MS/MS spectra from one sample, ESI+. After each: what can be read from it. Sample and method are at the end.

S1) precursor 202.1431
88.039 [251] = C3H6NO2+ loss of C7H14O
95.051 [54]
119.085 [79] = C9H11+ loss of CH9NO3
120.086 [73]
125.060 [85] = C7H9O2+ loss of C3H11NO
128.013 [67]
130.999 [61]
132.103 [300]
138.055 [106]
143.018 [70]
143.104 [70]
144.101 [993] = C7H14NO2+ loss of C3H6O
145.053 [54]
145.102 [100]
155.069 [103]
156.138 [388] = C9H18NO+ loss of CH2O2
171.063 [73]
173.065 [85]
179.975 [67]
183.003 [139]
184.100 [58]
184.128 [54]
184.166 [48]
185.085 [94]
191.013 [79]
202.143 [999] = C10H20NO3+ (precursor)
Annotation: Composition C10H20NO3+; not identified further. Confidence 0.98. Elutes at 34 s.

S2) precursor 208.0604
144.046 [93]
148.040 [55] = C8H6NO2+ loss of C2H4O2
162.055 [999] = C9H8NO2+ loss of CH2O2
163.058 [80]
190.049 [308] = C10H8NO3+ loss of H2O
208.061 [231] = C10H10NO4+ (precursor)
Annotation: Likely formula C10H9NO4 ([M+H]+, ion C10H10NO4+). Confidence 0.98. Elutes at 42 s.
Candidates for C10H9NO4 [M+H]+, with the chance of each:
- 2-(6-hydroxy-2-oxo-1,3-dihydroindol-3-yl)acetic acid, O=C(O)CC1C(=O)Nc2cc(O)ccc21, p=8%
- 2-(7-hydroxy-2-oxo-1,3-dihydroindol-3-yl)acetic acid, O=C(O)CC1C(=O)Nc2c(O)cccc21, p=7%
- 2-(5-hydroxy-2-oxo-1,3-dihydroindol-3-yl)acetic acid, O=C(O)CC1C(=O)Nc2ccc(O)cc21 (in silico), p=5%
- none of these, p=80%

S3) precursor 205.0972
118.064 [91]
132.081 [44] = C9H10N+ loss of C2H3NO2
143.073 [48]
144.081 [82] = C10H10N+ loss of CH3NO2
146.060 [418] = C9H8NO+ loss of C2H5NO
159.093 [53]
188.070 [999] = C11H10NO2+ loss of NH3
189.076 [79]
205.096 [127] = C11H13N2O2+ (precursor)
Annotation: Tryptophan, C11H12N2O2, [M+H]+, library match (level 2). SMILES NC(Cc1c[nH]c2ccccc12)C(=O)O The isomer O=C(O)CNCc1c[nH]c2ccccc12 fits about as well. (Indoles and derivatives). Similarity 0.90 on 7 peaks. Elutes at 52 s.

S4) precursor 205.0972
118.065 [104] = C8H8N+ loss of C3H5NO2
132.078 [43]
144.080 [103]
146.060 [327] = C9H8NO+ loss of C2H5NO
159.091 [76] = C10H11N2+ loss of CH2O2
188.070 [999] = C11H10NO2+ loss of NH3
189.074 [144]
205.097 [117] = C11H13N2O2+ (precursor)
Annotation: Tryptophan, C11H12N2O2, [M+H]+, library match (level 2). SMILES NC(Cc1c[nH]c2ccccc12)C(=O)O The spectrum does not separate it from O=C(O)CNCc1c[nH]c2ccccc12. Elutes at 53 s.

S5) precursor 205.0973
118.064 [51] = C8H8N+ loss of C3H5NO2
132.082 [44]
146.061 [194] = C9H8NO+ loss of C2H5NO
159.091 [68] = C10H11N2+ loss of CH2O2
188.071 [999] = C11H10NO2+ loss of NH3
189.073 [95]
205.097 [118] = C11H13N2O2+ (precursor)
Annotation: C11H12N2O2, seen as [M+H]+. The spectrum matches Tryptophan, NC(Cc1c[nH]c2ccccc12)C(=O)O (MSI level 2). Could also be O=C(O)CNCc1c[nH]c2ccccc12. (Indoles and derivatives). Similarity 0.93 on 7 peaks. Elutes at 54 s.

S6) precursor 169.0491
81.034 [45] = C5H5O+ loss of C3H4O3
84.959 [62]
89.058 [17]
95.047 [21]
105.036 [36]
109.031 [53]
109.067 [24]
111.007 [113] = C5H3O3+ loss of C3H6O
111.043 [25]
112.072 [24]
126.031 [196] = C6H6O3+•
127.032 [22]
133.066 [30]
137.025 [34]
138.881 [21]
140.080 [19]
141.054 [407] = C7H9O3+ loss of CO
142.006 [32]
142.059 [53]
147.066 [34]
150.037 [21]
151.036 [19]
151.072 [18]
152.002 [26]
152.069 [16]
154.024 [47]
154.055 [32]
155.060 [33]
160.059 [31]
161.020 [34]
169.049 [999] = C8H9O4+ (precursor)
Annotation: Likely formula C8H8O4 ([M+H]+, ion C8H9O4+). Confidence 0.95. Elutes at 104 s.
Candidates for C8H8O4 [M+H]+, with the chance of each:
- 2,6-Dimethoxyquinone, COC1=CC(=O)C=C(OC)C1=O, p=13%
- 2-hydroxy-5-methoxy-3-methylcyclohexa-2,5-diene-1,4-dione, COC1=CC(=O)C(O)=C(C)C1=O, p=7%
- 3-methoxy-6-methylcyclohex-5-ene-1,2,4-trione, COC1C(=O)C=C(C)C(=O)C1=O, p=7%
- none of these, p=73%

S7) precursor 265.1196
84.044 [70] = C4H6NO+ loss of C9H11NO3
91.055 [106] = C7H7+ benzyl/tropylium
129.067 [121]
130.049 [999] = C5H8NO3+ (piece *C(CCC(N)=O)C(=O)O)
131.054 [72]
136.074 [114]
147.076 [155] = C5H11N2O3+ (piece *NC(CCC(N)=O)C(=O)O)
248.091 [71] = C13H14NO4+ loss of NH3
Annotation: Phenylacetylglutamine, NC(=O)CCC(NC(=O)Cc1ccccc1)C(=O)O; C13H16N2O4, [M+H]+. No standard was run. Confidence 0.93. Elutes at 108 s.
Candidates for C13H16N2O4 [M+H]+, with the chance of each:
- Phenylacetylglutamine, NC(=O)CCC(NC(=O)Cc1ccccc1)C(=O)O, p=93%
- none of these, p=7%

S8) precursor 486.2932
86.097 [94] = C5H12N+
156.107 [43]
157.096 [94] = C7H13N2O2+
162.117 [41]
174.151 [122]
185.089 [76]
185.165 [240] = C10H21N2O+
187.107 [999] = C8H15N2O3+
188.110 [92]
213.159 [110] = C11H21N2O2+
214.159 [58] = C15H20N+
256.129 [71] = C11H18N3O4+
274.141 [292]
275.144 [96]
300.189 [88]
303.130 [41] = C11H19N4O6+ loss of C11H21NO
312.138 [45]
486.290 [335] = C22H40N5O7+ (precursor)
Annotation: Likely formula C22H39N5O7 ([M+H]+, ion C22H40N5O7+). Confidence 0.94. Elutes at 113 s.
Candidates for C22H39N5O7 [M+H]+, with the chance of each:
- CC(C)CC(NC(=O)C(N)C(C)C)C(=O)NC(CO)C(=O)N1CCCC1C(=O)NC(C)C(=O)O, p=30%
- CCC(C)C(NC(=O)C(N)C(C)C)C(=O)NC(CO)C(=O)N1CCCC1C(=O)NC(C)C(=O)O (in silico), p=5%
- none of these, p=65%

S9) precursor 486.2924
156.139 [76] = C9H18NO+
157.097 [94] = C7H13N2O2+
167.078 [63]
185.088 [94]
185.165 [169] = C10H21N2O+
187.107 [999] = C8H15N2O3+
188.113 [93]
213.160 [74] = C11H21N2O2+
256.130 [54]
274.139 [573] = C11H20N3O5+
275.142 [81]
300.189 [115] = C9H26N5O6+ loss of C13H14O
337.102 [63]
468.271 [62]
469.297 [43]
486.291 [394] = C22H40N5O7+ (precursor)
Annotation: Likely formula C22H39N5O7 ([M+H]+, ion C22H40N5O7+). Class: Polypeptides. Confidence 0.96. Elutes at 114 s.
Candidates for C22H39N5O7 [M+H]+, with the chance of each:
- CC(C)CC(NC(=O)C(N)C(C)C)C(=O)NC(CO)C(=O)N1CCCC1C(=O)NC(C)C(=O)O, p=30%
- CCC(C)C(NC(=O)C(N)C(C)C)C(=O)NC(CO)C(=O)N1CCCC1C(=O)NC(C)C(=O)O (in silico), p=5%
- none of these, p=65%

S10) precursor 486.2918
156.138 [106] = C9H18NO+
157.100 [54] = C12H13+
185.092 [82] = C8H13N2O3+
185.162 [102]
187.108 [999] = C8H15N2O3+
188.110 [74]
213.160 [76] = C11H21N2O2+
256.128 [52] = C11H18N3O4+
274.140 [526] = C11H20N3O5+
275.143 [99]
300.187 [112] = C9H26N5O6+ loss of C13H14O
468.280 [66] = C22H38N5O6+ loss of H2O
486.292 [705] = C22H40N5O7+ (precursor)
Annotation: Likely formula C22H39N5O7 ([M+H]+, ion C22H40N5O7+). Class: Polypeptides. Confidence 0.96. Elutes at 115 s.
Candidates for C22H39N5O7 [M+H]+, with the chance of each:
- CC(C)CC(NC(=O)C(N)C(C)C)C(=O)NC(CO)C(=O)N1CCCC1C(=O)NC(C)C(=O)O, p=30%
- CCC(C)C(NC(=O)C(N)C(C)C)C(=O)NC(CO)C(=O)N1CCCC1C(=O)NC(C)C(=O)O (in silico), p=5%
- none of these, p=65%

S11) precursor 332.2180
105.033 [49] = C7H5O+
149.059 [999] = C9H9O2+ loss of C6H21N3O3
150.064 [101]
167.070 [48] = C9H11O3+ loss of C6H19N3O2
173.128 [333] = C8H17N2O2+ loss of C7H13NO3
201.123 [207] = C9H17N2O3+ loss of C6H13NO2
Annotation: Likely formula C15H29N3O5 ([M+H]+, ion C15H30N3O5+). Confidence 0.93. Elutes at 119 s.
Candidates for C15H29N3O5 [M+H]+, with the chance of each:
- Ser-Leu-Leu, CC(C)CC(NC(=O)C(CC(C)C)NC(=O)C(N)CO)C(=O)O, p=15%
- Ser-Ile-Leu, CCC(C)C(NC(=O)C(N)CO)C(=O)NC(CC(C)C)C(=O)O, p=5%
- Ser-Leu-Ile, CCC(C)C(NC(=O)C(CC(C)C)NC(=O)C(N)CO)C(=O)O, p=4%
- Ser-Ile-Ile, CCC(C)C(NC(=O)C(NC(=O)C(N)CO)C(C)CC)C(=O)O, p=4%
- none of these, p=72%

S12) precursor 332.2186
105.034 [43] = C7H5O+
128.105 [41]
137.058 [53]
149.060 [999] = C9H9O2+ loss of C6H21N3O3
150.063 [85]
173.129 [449] = C8H17N2O2+ loss of C7H13NO3
201.125 [217]
332.217 [44] = C15H30N3O5+ (precursor)
Annotation: Likely formula C15H29N3O5 ([M+H]+, ion C15H30N3O5+). Confidence 0.94. Elutes at 120 s.
Candidates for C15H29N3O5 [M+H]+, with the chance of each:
- Ser-Leu-Leu, CC(C)CC(NC(=O)C(CC(C)C)NC(=O)C(N)CO)C(=O)O, p=15%
- Ser-Ile-Leu, CCC(C)C(NC(=O)C(N)CO)C(=O)NC(CC(C)C)C(=O)O, p=5%
- Ser-Leu-Ile, CCC(C)C(NC(=O)C(CC(C)C)NC(=O)C(N)CO)C(=O)O, p=4%
- Ser-Ile-Ile, CCC(C)C(NC(=O)C(NC(=O)C(N)CO)C(C)CC)C(=O)O, p=4%
- none of these, p=72%

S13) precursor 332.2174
149.060 [999] = C9H9O2+ loss of C6H21N3O3
150.062 [67]
173.128 [291] = C8H17N2O2+ loss of C7H13NO3
201.122 [237]
Annotation: Likely formula C15H29N3O5 ([M+H]+, ion C15H30N3O5+). Confidence 0.93. Elutes at 121 s.
Candidates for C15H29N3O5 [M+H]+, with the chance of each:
- Ser-Leu-Leu, CC(C)CC(NC(=O)C(CC(C)C)NC(=O)C(N)CO)C(=O)O, p=15%
- Ser-Ile-Leu, CCC(C)C(NC(=O)C(N)CO)C(=O)NC(CC(C)C)C(=O)O, p=5%
- Ser-Leu-Ile, CCC(C)C(NC(=O)C(CC(C)C)NC(=O)C(N)CO)C(=O)O, p=4%
- Ser-Ile-Ile, CCC(C)C(NC(=O)C(NC(=O)C(N)CO)C(C)CC)C(=O)O, p=4%
- none of these, p=72%

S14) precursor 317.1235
105.034 [76] = C7H5O+
149.059 [999] = C9H9O2+ loss of C5H12O6
150.062 [150]
152.049 [66]
167.072 [40]
178.063 [87]
182.059 [75]
185.084 [49]
194.058 [155]
195.063 [62]
197.082 [172] = C10H13O4+ loss of C4H8O4
209.080 [235] = C11H13O4+ loss of C3H8O4
227.092 [101] = C11H15O5+ loss of C3H6O3
235.098 [48]
263.092 [49] = C14H15O5+ loss of 3 H2O
281.099 [81]
Annotation: Composition C14H21O8+; not identified further. Possibly formed in the source. Confidence 0.98. Elutes at 122 s.

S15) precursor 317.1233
105.033 [105] = C7H5O+
149.059 [999] = C9H9O2+ loss of C5H12O6
150.063 [147]
166.062 [46]
167.070 [83] = C9H11O3+ loss of C5H10O5
178.061 [87]
179.034 [99]
182.056 [150]
185.083 [66]
194.058 [247] = C10H10O4+•
195.065 [67] = C10H11O4+ loss of C4H10O4
197.081 [318] = C10H13O4+ loss of C4H8O4
198.084 [49]
205.051 [45]
209.080 [291] = C11H13O4+ loss of C3H8O4
210.088 [49]
227.093 [208]
235.100 [61]
251.092 [79] = C13H15O5+ loss of CH6O3
263.091 [158] = C14H15O5+ loss of 3 H2O
281.102 [206] = C14H17O6+ loss of 2 H2O
Annotation: Composition C14H21O8+; not identified further. Possibly formed in the source. Confidence 0.98. Elutes at 123 s.

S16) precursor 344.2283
89.060 [381] = C4H9O2+ (piece *CCOCCO)
105.033 [120] = C7H5O+
133.085 [415] = C6H13O3+ (piece *CCOCCOCCO)
163.075 [371] = C10H11O2+ loss of C4H23NO6
164.077 [69]
177.112 [134] = C8H17O4+ (piece *CCOCCOCCOCCO)
221.136 [56]
327.202 [999] = C14H31O8+ loss of NH3
328.206 [141]
344.230 [101] = C14H34NO8+ (precursor)
Annotation: heptaethylene glycol, OCCOCCOCCOCCOCCOCCOCCO; C14H30O8, [M+NH4]+. No standard was run. Class: Organooxygen compounds. Confidence 0.92. Elutes at 127 s.
Candidates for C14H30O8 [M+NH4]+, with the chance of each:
- heptaethylene glycol, OCCOCCOCCOCCOCCOCCOCCO, p=92%
- none of these, p=8%

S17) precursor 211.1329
84.959 [75]
97.990 [73]
99.044 [382] = C5H7O2+ loss of C7H12O
105.033 [470] = C7H5O+ loss of C5H14O2
110.066 [53]
111.045 [96] = C6H7O2+ loss of C6H12O
111.081 [242] = C7H11O+ loss of C5H8O2
123.086 [55]
124.966 [83]
131.068 [53]
133.095 [60]
135.082 [126]
136.085 [86]
149.008 [78]
149.060 [999] = C9H9O2+ loss of C3H10O
150.070 [78]
151.114 [239]
153.091 [300] = C9H13O2+ loss of C3H6O
153.124 [55]
154.941 [58]
164.017 [55]
169.098 [70]
169.122 [259] = C10H17O2+ loss of C2H2O
170.127 [63]
172.187 [70]
175.100 [96]
179.073 [63]
188.128 [70]
189.062 [86]
193.093 [141]
193.125 [118]
195.011 [106]
198.097 [86]
202.022 [60]
209.042 [58]
211.134 [664] = C12H19O3+ (precursor)
Annotation: Composition C12H19O3+; not identified further. Confidence 0.98. Elutes at 130 s.
Candidates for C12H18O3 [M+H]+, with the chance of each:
- 5,5-dimethyl-2-(3-oxobutyl)cyclohexane-1,3-dione, CC(=O)CCC1C(=O)CC(C)(C)CC1=O, p=10%
- 2,2,4,6,6-pentamethyl-7,7a-dihydro-1,3-benzodioxol-5-one, CC1=C2OC(C)(C)OC2CC(C)(C)C1=O, p=4%
- none of these, p=86%

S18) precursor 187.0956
79.051 [117]
81.069 [106] = C6H9+ loss of C3H6O4
82.067 [55]
95.087 [134]
105.033 [47] = C7H5O+ loss of C2H10O3
105.068 [50]
123.053 [54]
123.081 [999] = C8H11O+ loss of CH2O2 + H2O
124.084 [126]
127.109 [40]
131.976 [49]
133.063 [82]
135.079 [42]
141.091 [228] = C8H13O2+ loss of CH2O2
141.183 [75]
145.935 [55]
151.037 [40]
151.074 [253]
156.017 [60]
162.990 [47]
163.941 [54]
163.964 [49]
165.047 [54]
169.086 [287] = C9H13O3+ loss of H2O
170.087 [40]
176.919 [40]
181.042 [50]
187.097 [867] = C9H15O4+ (precursor)
Annotation: Likely formula C9H14O4 ([M+H]+, ion C9H15O4+). Confidence 0.94. Elutes at 132 s.
Candidates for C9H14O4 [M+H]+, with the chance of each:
- 3-(7-oxooxepan-2-yl)propanoic acid, O=C(O)CCC1CCCCC(=O)O1, p=6%
- none of these, p=94%

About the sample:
Species: Homo sapiens
Mass spectrometer: maXis
Material: feces
Title: Danone fermentation study
Repository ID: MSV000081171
